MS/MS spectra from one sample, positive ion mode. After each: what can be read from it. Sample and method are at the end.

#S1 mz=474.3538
**tall** 161.1330 [C12H17+], 273.2206 [C19H29O+], 414.3363 [C27H44NO2+ loss of C2H4O2]
**medium** 147.1163 [C11H15+], 149.0949 [C10H13O+], 162.1315, 163.1113 [C11H15O+], 255.2098 [C19H27+], 256.2132, 274.2241, 385.3077 [C26H41O2+ loss of C3H7NO2], 386.3133, 396.3242 [C27H42NO+ loss of C2H6O3], 397.3200, 415.3396, 456.3482 [C29H46NO3+ loss of H2O], 474.3571 [C29H48NO4+ (precursor)]
**short** 107.0832, 131.0854 [C10H11+], 140.1056 [C8H14NO+], 145.1016 [C11H13+], 457.3488
Interpretation: The ion is C29H48NO4+. Class: Steroids and steroid derivatives. Elutes at 285 s.

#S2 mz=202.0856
**tall** 117.0697 [C9H9+ loss of C3H3NO2], 145.0645 [C10H9O+ loss of C2H3NO], 155.0603
**medium** 91.0521, 103.0541 [C8H7+ loss of C4H5NO2], 115.0524, 118.0739, 127.0537 [C10H7+ loss of C2H5NO2], 131.0505, 146.0687, 156.0622
**short** 116.0590, 126.0441, 128.0588, 144.0593
Interpretation: The ion is C12H12NO2+. Class: Naphthalenes. Elutes at 261 s.

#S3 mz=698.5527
**tall** 262.2525 [C18H32N+]
**medium** 250.2517 [C17H32N+], 263.2559, 280.2632 [C18H34NO+], 518.4947 [C34H64NO2+]
**short** 256.2626 [C16H34NO+], 264.2611, 281.2644, 500.4845, 519.4965, 680.5494
Interpretation: Ion C40H76NO8+, likely [M+H]+ of C40H75NO8; structure open. Class: Sphingolipids. Elutes at 835 s.

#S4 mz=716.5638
**tall** 264.2691 [C18H34N+]
**medium** 252.2684 [C17H34N+], 253.2735, 265.2721, 282.2806, 506.4927 [C33H64NO2+], 518.4933 [C34H64NO2+], 519.4921 [C38H63+], 536.4985 [C34H66NO3+], 537.5103, 622.0328
**short** 247.2428, 266.2802, 272.2604, 507.4931, 520.5084 [C34H66NO2+], 698.5509
Interpretation: [M+H]+ of HexCer 34:1;O3, C40H77NO9. Elutes at 843 s.

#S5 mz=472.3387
**tall** 271.2065 [C19H27O+], 412.3206 [C27H42NO2+ loss of C2H4O2]
**medium** 93.0721, 131.0842 [C10H11+], 140.1067 [C8H14NO+], 149.0972, 149.1317 [C11H17+], 161.1337, 162.1289, 163.1125 [C11H15O+], 253.1935 [C19H25+], 272.2087, 383.2933 [C26H39O2+ loss of C3H7NO2], 384.2959, 394.3082 [C27H40NO+ loss of C2H6O3], 413.3236, 414.3253, 454.3313 [C29H44NO3+ loss of H2O], 472.3437 [C29H46NO4+ (precursor)]
**short** 121.0689, 395.2901, 455.3314
Interpretation: The ion is C29H46NO4+. Class: Steroids and steroid derivatives. Elutes at 307 s.

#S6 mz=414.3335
**tall** 414.3359 [C27H44NO2+ (precursor)]
**medium** 147.1162 [C11H15+], 157.1014 [C12H13+], 159.1162 [C12H15+], 253.1950 [C19H25+], 254.1980, 271.2051 [C19H27O+], 396.3252 [C27H42NO+ loss of H2O], 397.3291
**short** 107.0839, 109.1013 [C8H13+], 121.1010 [C9H13+], 124.1133, 126.1276 [C8H16N+], 133.1007 [C10H13+], 145.1011 [C11H13+], 171.1169 [C13H15+], 173.1317 [C13H17+], 175.1111 [C12H15O+], 197.1321 [C15H17+], 211.1490 [C16H19+], 272.2079
Interpretation: Level 2: Solasodine | C27H43NO2 | [M+H]+ | CC1CCC2(NC1)OC1CC3C4CC=C5CC(O)CCC5(C)C4CCC3(C)C1C2C Isomers are not excluded. Class: Lipids and lipid-like molecules / Steroids and steroid derivatives. Elutes at 277 s.

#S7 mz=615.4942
**tall** 261.2225 [C18H29O+], 335.2593 [C21H35O3+], 337.2732 [C21H37O3+], 597.4910, 615.4956 [C39H67O5+ (precursor)]
**medium** 95.0860 [C7H11+], 107.0874, 109.1003 [C8H13+], 121.0999 [C9H13+], 123.1162 [C9H15+], 145.0991, 147.1159 [C11H15+], 149.1308, 161.1330 [C12H17+], 163.1475 [C12H19+], 175.1504, 259.2053 [C18H27O+], 262.2206, 263.2426, 338.2768, 339.2849, 598.4918 [C39H66O4+•]
Interpretation: Tentative composition C39H67O5+. Elutes at 811 s.

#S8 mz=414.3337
**tall** 414.3359 [C27H44NO2+ (precursor)]
**medium** 161.1322 [C12H17+], 271.2052 [C19H27O+], 272.2089, 396.3257 [C27H42NO+ loss of H2O], 397.3286
**short** 95.0857, 109.1008, 114.0908 [C6H12NO+], 119.0854, 121.1000, 123.0788, 124.1124 [C8H14N+], 126.1270 [C8H16N+], 149.1321 [C11H17+], 159.1170 [C12H15+], 162.1344, 201.1638, 213.1630 [C16H21+], 253.1960 [C19H25+], 254.2000, 398.3302
Interpretation: The ion is C27H44NO2+. Class: Steroids and steroid derivatives. May be an in-source fragment. Elutes at 306 s.

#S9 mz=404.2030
**tall** 105.0697 [C8H9+], 121.0647 [C8H9O+]
**medium** 93.0710, 99.0446 [C5H7O2+], 103.0384 [C4H7O3+], 106.0697, 111.0441 [C6H7O2+], 117.9584, 122.0668, 126.9650, 129.0512, 145.1023, 147.1065, 188.9893, 191.0934, 203.0254, 221.0395, 239.0402, 339.2178, 373.9656
**short** 138.0826, 397.9794
Interpretation: Ion C22H30NO6+, likely [M+NH4]+ of C22H26O6; structure open. Elutes at 320 s.
Chance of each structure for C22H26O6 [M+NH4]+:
Cc1ccc(C2OC3COC(c4ccc(C)cc4)OC3C(C(O)CO)O2)cc1 (0.35)
Cc1ccc(C2OCC(C(O)C(O)C3COC(c4ccc(C)cc4)O3)O2)cc1 (0.08)
Cc1ccccc1C1OC2COC(c3ccccc3C)OC2C(C(O)CO)O1 (0.05)
Cc1ccc(C2OCC(C3OC(c4ccc(C)cc4)OC3C(O)CO)O2)cc1 (0.05)
none of these (0.47)

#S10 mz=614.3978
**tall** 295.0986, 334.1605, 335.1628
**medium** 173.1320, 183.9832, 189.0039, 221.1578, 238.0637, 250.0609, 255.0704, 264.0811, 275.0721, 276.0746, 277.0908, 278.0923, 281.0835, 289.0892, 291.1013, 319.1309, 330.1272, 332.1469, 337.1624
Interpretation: Unassigned. Elutes at 652 s.

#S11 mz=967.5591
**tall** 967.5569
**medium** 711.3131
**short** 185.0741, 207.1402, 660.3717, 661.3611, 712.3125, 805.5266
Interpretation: Not annotated. Elutes at 685 s.

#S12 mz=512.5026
**tall** 256.2631 [C16H34NO+], 283.2626 [C18H35O2+], 512.5039 [C32H66NO3+ (precursor)]
**medium** 257.2650, 274.2713, 284.2667
**short** 102.0926, 285.2676
Interpretation: The ion is C32H66NO3+. Elutes at 743 s.

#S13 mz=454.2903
**tall** 313.2739 [C19H37O3+]
**medium** 98.9836 [H4O4P+], 282.2773 [C18H36NO+], 283.2815, 314.2752, 315.2809
**short** 95.0874, 123.1175, 128.1111, 131.0863, 162.1012, 173.0166, 229.0788, 254.0648, 257.2464, 313.2249
Interpretation: Lipid: LPE 16:0 (C21H44NO7P, [M+H]+). Elutes at 424 s.

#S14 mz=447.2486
**tall** 112.9994 [CH6O4P+], 335.2564 [C21H35O3+]
**medium** 91.0532 [C7H7+], 93.0713, 95.0855 [C7H11+], 105.0690 [C8H9+], 107.0852 [C8H11+], 109.0996, 119.0860 [C9H11+], 121.0998 [C9H13+], 123.0829, 123.1155 [C9H15+], 135.1173 [C10H15+], 145.1017 [C11H13+], 149.1305, 159.1166 [C12H15+], 161.1319 [C12H17+], 163.1463, 169.0281, 187.1475 [C14H19+], 261.2217 [C18H29O+], 336.2620
Interpretation: Ion C22H40O7P+, likely [M+H]+ of C22H39O7P; structure open. Class: Glycerophospholipids. Elutes at 434 s.
Chance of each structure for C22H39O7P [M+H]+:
CCC=CCC=CCC=CCCCCCCCC(=O)OCC(O)COP(=O)(O)OC (in silico) (0.20)
CCC=CCC=CCC=CCCCCCCCC(=O)OC(CO)COP(=O)(O)OC (in silico) (0.03)
none of these (0.77)

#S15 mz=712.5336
**tall** 260.2382 [C18H30N+]
**medium** 231.2134, 243.2111 [C18H27+], 248.2363 [C17H30N+], 261.2399, 272.2574 [C16H34NO2+], 278.2472 [C18H32NO+], 514.4604 [C34H60NO2+], 532.4692 [C34H62NO3+], 533.4676 [C38H61O+], 649.2706
**short** 119.0873, 122.0976, 133.1035, 134.9828, 184.0727, 249.2267, 279.2480, 502.4663, 515.4648, 597.4763, 650.2866
Interpretation: Ion C40H74NO9+, likely [M+H]+ of C40H73NO9; structure open. Class: Sphingolipids. Elutes at 756 s.

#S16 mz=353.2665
**tall** 93.0688 [C7H9+], 95.0849 [C7H11+], 107.0845 [C8H11+], 109.1004 [C8H13+], 119.0837, 121.1006 [C9H13+], 131.0846 [C10H11+], 133.1012 [C10H13+], 145.1001 [C11H13+], 261.2205 [C18H29O+ loss of C3H8O3]
**medium** 81.0698 [C6H9+], 91.0568, 105.0690 [C8H9+], 117.0688 [C9H9+], 135.1153 [C10H15+], 147.1175 [C11H15+], 149.1313 [C11H17+], 159.1160 [C12H15+], 173.1315 [C13H17+], 187.1458, 243.2090 [C18H27+], 262.2250
Interpretation: The ion is C21H37O4+. Elutes at 351 s.

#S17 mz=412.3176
**tall** 394.3119 [C27H40NO+ loss of H2O], 412.3212 [C27H42NO2+ (precursor)]
**medium** 114.0921 [C6H12NO+], 124.1113 [C8H14N+], 126.1280 [C8H16N+], 149.1325 [C11H17+], 161.1313 [C12H17+], 175.1123 [C12H15O+], 269.1899 [C19H25O+], 270.1948, 395.3130
**short** 107.0495 [C7H7O+], 107.0834, 109.1003 [C8H13+], 121.0653 [C8H9O+], 133.0655 [C9H9O+], 147.1175 [C11H15+], 150.1339, 159.0786, 160.0848, 161.0968 [C11H13O+], 173.0976
Interpretation: The ion is C27H42NO2+. Elutes at 294 s.

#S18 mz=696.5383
**tall** 262.2526 [C18H32N+]
**medium** 250.2506 [C17H32N+], 263.2575, 280.2622 [C18H34NO+], 516.4792 [C34H62NO2+], 622.0286
**short** 233.2254, 245.2278, 264.2668, 272.2569, 414.2127, 517.4836, 518.4872, 519.4936, 623.0301, 665.3003
Interpretation: Ion C40H74NO8+, likely [M+H]+ of C40H73NO8; structure open. Class: Sphingolipids. Elutes at 803 s.

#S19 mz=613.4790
**tall** 261.2211 [C18H29O+], 335.2580 [C21H35O3+], 613.4818 [C39H65O5+ (precursor)]
**medium** 95.0848 [C7H11+], 109.1007 [C8H13+], 121.1014 [C9H13+], 133.1003 [C10H13+], 135.1166 [C10H15+], 145.1013 [C11H13+], 147.1167 [C11H15+], 149.1314 [C11H17+], 159.1154 [C12H15+], 161.1331 [C12H17+], 173.1327 [C13H17+], 175.1492, 187.1476 [C14H19+], 259.2058 [C18H27O+], 333.2412 [C21H33O3+], 336.2627, 337.2714 [C21H37O3+], 539.4471 [C36H59O3+ loss of C3H6O2], 595.4691 [C39H63O4+ loss of H2O]
Interpretation: Ion C39H65O5+, likely [M+H]+ of C39H64O5; structure open. Class: Glycerolipids. Elutes at 771 s.

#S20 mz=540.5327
**tall** 256.2640 [C16H34NO+], 283.2621 [C18H35O2+], 284.2944 [C18H38NO+], 311.2943 [C20H39O2+], 540.5347 [C34H70NO3+ (precursor)]
**medium** 285.2955, 302.3096, 312.2978, 537.3067, 538.3098
**short** 102.0915, 256.2064, 257.2674, 274.2717 [C16H36NO2+], 279.1293, 282.2794, 286.3003, 299.3058, 303.3043
Interpretation: The ion is C34H70NO3+. Elutes at 809 s.

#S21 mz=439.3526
**tall** 203.1797 [C15H23+]
**medium** 105.0725, 109.1013 [C8H13+], 121.0974, 135.1099, 137.1301, 149.1291, 163.1468 [C12H19+], 175.1420, 181.0819, 187.1484 [C14H19+], 189.1619 [C14H21+], 191.1787 [C14H23+], 201.1651, 204.1833, 205.1867, 215.1833, 249.1808, 325.1913, 339.2126, 393.3527 [C29H45+ loss of CH2O2], 437.1924
Interpretation: The ion is C30H47O2+. Class: Prenol lipids. Elutes at 645 s.

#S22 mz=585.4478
**tall** 585.4521 [C37H61O5+ (precursor)]
**medium** 109.1011 [C8H13+], 119.0856 [C9H11+], 133.1018 [C10H13+], 135.1159 [C10H15+], 147.1168 [C11H15+], 149.1317 [C11H17+], 159.1171 [C12H15+], 161.1306, 173.1312 [C13H17+], 175.1481 [C13H19+], 187.1486 [C14H19+], 203.1788 [C15H23+], 213.1648 [C16H21+], 215.1785 [C16H23+], 233.1900 [C16H25O+], 259.2070, 261.2224 [C18H29O+], 307.2274 [C19H31O3+], 335.2560 [C21H35O3+], 493.4053 [C34H53O2+ loss of C3H8O3], 567.4385 [C37H59O4+ loss of H2O]
Interpretation: The ion is C37H61O5+. Class: Glycerolipids. Elutes at 804 s.

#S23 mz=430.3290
**tall** 412.3211 [C27H42NO2+ loss of H2O], 413.3239
**medium** 112.0754 [C6H10NO+], 161.1326 [C12H17+], 271.2055 [C19H27O+], 414.3312
**short** 113.0775, 149.0952
Interpretation: Ion C27H44NO3+, likely [M+H]+ of C27H43NO3; structure open. Class: Steroids and steroid derivatives. Elutes at 259 s.
Chance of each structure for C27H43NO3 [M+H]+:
CC1CNC2C(C)C3C(CC4C5CCC6CC(=O)CCC6(C)C5CCC43C)OC2(O)C1 (in silico) (0.10)
CC1CNC2C(C)C3CCC4C5CCC6CC(O)CCC6(C)C5CC4(C)C3OC23OC13 (0.04)
CC1CNC2(OC3CC4C5CCC6CC(=O)CCC6(C)C5CCC4(C)C3C2C)C(O)C1 (in silico) (0.03)
none of these (0.83)

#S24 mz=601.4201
**tall** 165.0907 [C10H13O2+], 221.1537 [C14H21O2+]
**medium** 119.0855 [C9H11+], 121.1012 [C9H13+], 133.1010 [C10H13+], 145.0999 [C11H13+], 147.0805 [C10H11O+], 151.0755 [C9H11O2+], 157.1019 [C12H13+], 159.1157 [C12H15+], 163.1107 [C11H15O+], 181.1225 [C11H17O2+], 185.1333 [C14H17+], 187.1476 [C14H19+], 197.1323 [C15H17+], 203.1420 [C14H19O+], 209.1326 [C16H17+], 222.1564, 287.1982 [C19H27O2+], 340.2372 [C23H32O2+•], 352.2395, 440.2910
Interpretation: The ion is C40H57O4+. Class: Prenol lipids. Elutes at 773 s.

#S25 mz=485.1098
**tall** 485.1131 [C23H21F3N2NaO3S+ (precursor)]
**medium** 225.0491, 227.0363, 300.0620, 302.0606, 313.2028
**short** 149.0437 [C6H10FOS+], 223.0659, 224.0606, 226.0533, 229.0247, 230.0232, 287.0114, 301.0558, 313.2743, 331.2149
Interpretation: The ion is C23H21F3N2NaO3S+. This ion alone may not settle the call. Elutes at 630 s.

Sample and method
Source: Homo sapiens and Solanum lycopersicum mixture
Acquired on: maXis
Run details: serum percent: 0; material: mixture of human serum (NIST SRM 1950), human fecal extracts and tomato seedling extract; extract: 70/30 methanol/water, SPE Oasis HLB
Data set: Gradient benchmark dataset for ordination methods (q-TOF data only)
